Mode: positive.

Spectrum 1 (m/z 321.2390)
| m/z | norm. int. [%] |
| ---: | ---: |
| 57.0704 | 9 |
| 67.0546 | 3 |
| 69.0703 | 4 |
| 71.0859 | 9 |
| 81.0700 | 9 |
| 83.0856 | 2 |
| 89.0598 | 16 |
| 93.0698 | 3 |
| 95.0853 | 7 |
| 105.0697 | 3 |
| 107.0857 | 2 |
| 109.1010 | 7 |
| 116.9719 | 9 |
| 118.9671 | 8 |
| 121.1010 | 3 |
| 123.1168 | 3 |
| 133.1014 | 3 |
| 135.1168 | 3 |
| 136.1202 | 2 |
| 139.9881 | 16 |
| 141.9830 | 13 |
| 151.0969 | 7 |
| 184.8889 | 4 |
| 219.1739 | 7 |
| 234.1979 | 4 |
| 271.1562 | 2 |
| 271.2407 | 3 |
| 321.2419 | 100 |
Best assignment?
Ion formula C18H34NaO3+; adduct and structure open. Another ion of the same compound would help confirm this. tR 328 s.
Fragment ions: 321.2419: precursor; 234.1979: C16H26O+•; 219.1739: C15H23O+; 135.1168: C10H15+; 133.1014: C10H13+; 123.1168: C9H15+; 109.1010: C8H13+; 107.0857: C8H11+; 105.0697: C8H9+; 95.0853: C7H11+; 93.0698: C7H9+; 83.0856: C6H11+; 81.0700: C6H9+; 71.0859: C5H11+; 69.0703: C5H9+; 67.0546: C5H7+; 57.0704: C4H9+

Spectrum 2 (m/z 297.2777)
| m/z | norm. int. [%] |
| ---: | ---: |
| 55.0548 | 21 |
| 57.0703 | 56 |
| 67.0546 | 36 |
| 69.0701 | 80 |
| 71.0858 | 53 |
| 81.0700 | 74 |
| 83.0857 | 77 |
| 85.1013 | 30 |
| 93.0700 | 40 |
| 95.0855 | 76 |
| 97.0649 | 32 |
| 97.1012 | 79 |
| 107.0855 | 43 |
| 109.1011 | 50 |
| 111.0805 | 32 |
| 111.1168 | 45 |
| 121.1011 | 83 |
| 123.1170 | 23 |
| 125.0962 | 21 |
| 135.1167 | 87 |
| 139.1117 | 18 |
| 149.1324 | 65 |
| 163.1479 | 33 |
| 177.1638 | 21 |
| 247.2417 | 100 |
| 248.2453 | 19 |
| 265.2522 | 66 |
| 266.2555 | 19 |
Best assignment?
Ion formula C19H37O2+; adduct and structure open. Class: Fatty Acyls. tR 341 s.
Fragment ions: 265.2522: C18H33O+ (CH4O lost); 247.2417: C18H31+ (CH6O2 lost); 163.1479: C12H19+; 149.1324: C11H17+; 139.1117: C9H15O+; 135.1167: C10H15+; 125.0962: C8H13O+; 123.1170: C9H15+; 111.1168: C8H15+; 111.0805: C7H11O+; 109.1011: C8H13+; 107.0855: C8H11+; 97.1012: C7H13+; 97.0649: C6H9O+; 95.0855: C7H11+; 93.0700: C7H9+; 85.1013: C6H13+; 83.0857: C6H11+; 81.0700: C6H9+; 71.0858: C5H11+; 69.0701: C5H9+; 67.0546: C5H7+; 57.0703: C4H9+; 55.0548: C4H7+

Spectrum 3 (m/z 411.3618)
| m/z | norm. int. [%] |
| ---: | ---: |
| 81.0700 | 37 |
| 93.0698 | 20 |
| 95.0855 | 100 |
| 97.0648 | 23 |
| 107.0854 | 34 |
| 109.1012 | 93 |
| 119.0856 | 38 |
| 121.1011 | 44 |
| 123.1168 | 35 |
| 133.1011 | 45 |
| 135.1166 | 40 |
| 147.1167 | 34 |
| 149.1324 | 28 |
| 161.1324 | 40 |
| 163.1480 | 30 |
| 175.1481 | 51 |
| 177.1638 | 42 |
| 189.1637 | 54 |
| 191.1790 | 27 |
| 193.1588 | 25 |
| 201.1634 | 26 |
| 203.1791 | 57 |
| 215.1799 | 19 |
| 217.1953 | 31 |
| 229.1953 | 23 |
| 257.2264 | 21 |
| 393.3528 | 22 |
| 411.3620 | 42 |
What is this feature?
Ion formula C29H47O+; adduct and structure open. Class: Prenol lipids. tR 344 s.
Fragment ions: 411.3620: precursor; 393.3528: C29H45+ (H2O lost); 257.2264: C19H29+; 229.1953: C17H25+; 217.1953: C16H25+; 215.1799: C16H23+; 203.1791: C15H23+; 201.1634: C15H21+; 193.1588: C13H21O+; 191.1790: C14H23+; 189.1637: C14H21+; 177.1638: C13H21+; 175.1481: C13H19+; 163.1480: C12H19+; 161.1324: C12H17+; 149.1324: C11H17+; 147.1167: C11H15+; 135.1166: C10H15+; 133.1011: C10H13+; 123.1168: C9H15+; 119.0856: C9H11+; 109.1012: C8H13+; 107.0854: C8H11+; 97.0648: C6H9O+; 95.0855: C7H11+; 93.0698: C7H9+; 81.0700: C6H9+

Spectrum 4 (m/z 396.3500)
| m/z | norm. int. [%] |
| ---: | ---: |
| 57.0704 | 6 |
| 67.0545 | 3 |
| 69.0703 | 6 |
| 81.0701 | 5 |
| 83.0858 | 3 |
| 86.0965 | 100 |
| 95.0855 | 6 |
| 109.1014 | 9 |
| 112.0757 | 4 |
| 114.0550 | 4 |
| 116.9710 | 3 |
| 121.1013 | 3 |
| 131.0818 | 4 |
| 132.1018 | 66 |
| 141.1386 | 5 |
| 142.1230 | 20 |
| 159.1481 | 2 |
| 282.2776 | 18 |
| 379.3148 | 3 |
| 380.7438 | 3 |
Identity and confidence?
Ion C24H46NO3+, likely [M+H]+ of C24H45NO3; structure open. Class: Carboxylic acids and derivatives. tR 346 s.
Fragment ions: 282.2776: C18H36NO+; 142.1230: C8H16NO+; 132.1018: C6H14NO2+; 109.1014: C8H13+; 95.0855: C7H11+; 86.0965: C5H12N+; 81.0701: C6H9+; 69.0703: C5H9+; 57.0704: C4H9+

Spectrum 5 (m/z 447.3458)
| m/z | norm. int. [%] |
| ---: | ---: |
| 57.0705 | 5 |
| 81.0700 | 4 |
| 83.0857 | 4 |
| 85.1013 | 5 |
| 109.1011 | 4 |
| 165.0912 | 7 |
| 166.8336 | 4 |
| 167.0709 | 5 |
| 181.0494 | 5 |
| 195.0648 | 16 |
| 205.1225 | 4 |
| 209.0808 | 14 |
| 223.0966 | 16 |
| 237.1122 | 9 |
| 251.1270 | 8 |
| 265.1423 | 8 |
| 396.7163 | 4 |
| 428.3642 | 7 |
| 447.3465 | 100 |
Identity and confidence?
Ion formula C28H47O4+; adduct and structure open. tR 349 s.
Fragment ions: 447.3465: precursor; 265.1423: C15H21O4+; 251.1270: C14H19O4+; 237.1122: C13H17O4+; 223.0966: C12H15O4+; 209.0808: C11H13O4+; 205.1225: C13H17O2+; 195.0648: C10H11O4+; 181.0494: C9H9O4+; 167.0709: C9H11O3+; 165.0912: C10H13O2+; 109.1011: C8H13+; 85.1013: C6H13+; 83.0857: C6H11+; 81.0700: C6H9+; 57.0705: C4H9+

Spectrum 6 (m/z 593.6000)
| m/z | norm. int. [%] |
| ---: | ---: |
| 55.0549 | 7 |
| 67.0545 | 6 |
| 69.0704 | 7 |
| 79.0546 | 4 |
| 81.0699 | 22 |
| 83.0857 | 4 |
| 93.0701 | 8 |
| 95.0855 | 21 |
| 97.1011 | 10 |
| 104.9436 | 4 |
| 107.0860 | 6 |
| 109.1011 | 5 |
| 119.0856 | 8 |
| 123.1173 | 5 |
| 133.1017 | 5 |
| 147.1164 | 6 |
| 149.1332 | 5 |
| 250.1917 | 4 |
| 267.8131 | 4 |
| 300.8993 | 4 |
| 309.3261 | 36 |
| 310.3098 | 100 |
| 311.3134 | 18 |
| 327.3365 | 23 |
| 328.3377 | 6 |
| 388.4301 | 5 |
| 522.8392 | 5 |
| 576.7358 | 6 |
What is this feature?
Ion C38H77N2O2+, likely [M+H]+ of C38H76N2O2; structure open. Class: Fatty Acyls. tR 355 s.
Ranked candidates for C38H76N2O2 [M+H]+: 0.53 CCCCCCCCCCCCCCCCCC(=O)NCCNC(=O)CCCCCCCCCCCCCCCCC; 0.04 N-(2-aminoethyl)-N-octadecanoyloctadecanamide, CCCCCCCCCCCCCCCCCC(=O)N(CCN)C(=O)CCCCCCCCCCCCCCCCC; 0.43 something else
Fragment ions: 327.3365: C20H43N2O+; 310.3098: C20H40NO+; 309.3261: C20H41N2+; 149.1332: C11H17+; 147.1164: C11H15+; 133.1017: C10H13+; 123.1173: C9H15+; 119.0856: C9H11+; 109.1011: C8H13+; 107.0860: C8H11+; 97.1011: C7H13+; 95.0855: C7H11+; 93.0701: C7H9+; 83.0857: C6H11+; 81.0699: C6H9+; 69.0704: C5H9+; 67.0545: C5H7+; 55.0549: C4H7+

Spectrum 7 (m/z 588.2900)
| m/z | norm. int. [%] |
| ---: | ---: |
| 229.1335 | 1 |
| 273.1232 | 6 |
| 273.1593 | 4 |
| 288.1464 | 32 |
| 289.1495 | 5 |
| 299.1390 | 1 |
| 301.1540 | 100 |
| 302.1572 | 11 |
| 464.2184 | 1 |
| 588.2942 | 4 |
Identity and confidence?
Not annotated. tR 360 s.

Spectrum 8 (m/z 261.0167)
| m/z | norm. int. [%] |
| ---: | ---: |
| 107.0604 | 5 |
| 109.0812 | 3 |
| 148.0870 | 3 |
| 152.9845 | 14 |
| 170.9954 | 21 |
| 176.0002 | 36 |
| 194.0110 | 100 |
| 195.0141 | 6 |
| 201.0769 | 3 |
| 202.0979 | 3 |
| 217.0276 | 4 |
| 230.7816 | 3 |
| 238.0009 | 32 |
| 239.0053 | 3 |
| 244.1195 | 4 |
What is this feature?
No confident match or formula. tR 377 s.

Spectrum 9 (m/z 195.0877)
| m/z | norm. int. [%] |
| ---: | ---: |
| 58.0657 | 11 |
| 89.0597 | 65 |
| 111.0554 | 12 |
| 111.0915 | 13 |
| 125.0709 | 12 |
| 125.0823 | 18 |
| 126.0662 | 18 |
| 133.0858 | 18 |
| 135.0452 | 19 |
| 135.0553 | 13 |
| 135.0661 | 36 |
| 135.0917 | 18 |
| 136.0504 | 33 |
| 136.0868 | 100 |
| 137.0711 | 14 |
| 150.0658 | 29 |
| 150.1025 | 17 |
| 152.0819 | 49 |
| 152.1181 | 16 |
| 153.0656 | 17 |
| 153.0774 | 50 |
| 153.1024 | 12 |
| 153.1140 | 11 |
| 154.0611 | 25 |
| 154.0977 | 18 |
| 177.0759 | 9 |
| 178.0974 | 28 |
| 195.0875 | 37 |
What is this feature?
Ion C8H11N4O2+, likely [M+H]+ of C8H10N4O2; structure open. tR 426 s.
Ranked candidates for C8H10N4O2 [M+H]+: 0.10 CC(=O)Nc1cc(NC(C)=O)ncn1; 0.90 something else
Fragment ions: 195.0875: precursor; 177.0759: C8H9N4O+ (H2O lost); 154.0611: C6H8N3O2+ (C2H3N lost); 153.0774: C6H9N4O+ (C2H2O lost); 153.0656: C7H9N2O2+ (CH2N2 lost); 152.0819: C7H10N3O+ (HNCO lost); 150.0658: C7H8N3O+ (CH3NO lost); 137.0711: C7H9N2O+ (CH2N2O lost); 136.0868: C7H10N3+ (CHNO2 lost); 136.0504: C6H6N3O+ (C2H5NO lost); 135.0661: C6H7N4+ (C2H4O2 lost); 135.0553: C7H7N2O+ (CH4N2O lost); 126.0662: C5H8N3O+ (C3H3NO lost); 125.0823: C5H9N4+ (C3H2O2 lost); 125.0709: C6H9N2O+ (C2H2N2O lost); 111.0915: C6H11N2+ (C2N2O2 lost); 111.0554: C5H7N2O+ (C3H4N2O lost); 58.0657: C3H8N+

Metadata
Species: Mus musculus
MS platform: Q Exactive
Preparation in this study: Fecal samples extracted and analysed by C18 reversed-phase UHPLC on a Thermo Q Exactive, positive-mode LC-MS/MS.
Material: feces
Time: before sleep disruption
Latitude and longitude as deposited: 42.06 N, 87.67 W
Treatment: control (no sleep disruption)
Method: C18 RP UHPLC, Q Exactive, positive mode
Medium: regular chow diet
Strain: C57BL/6N
Study: ONR MouseStudy
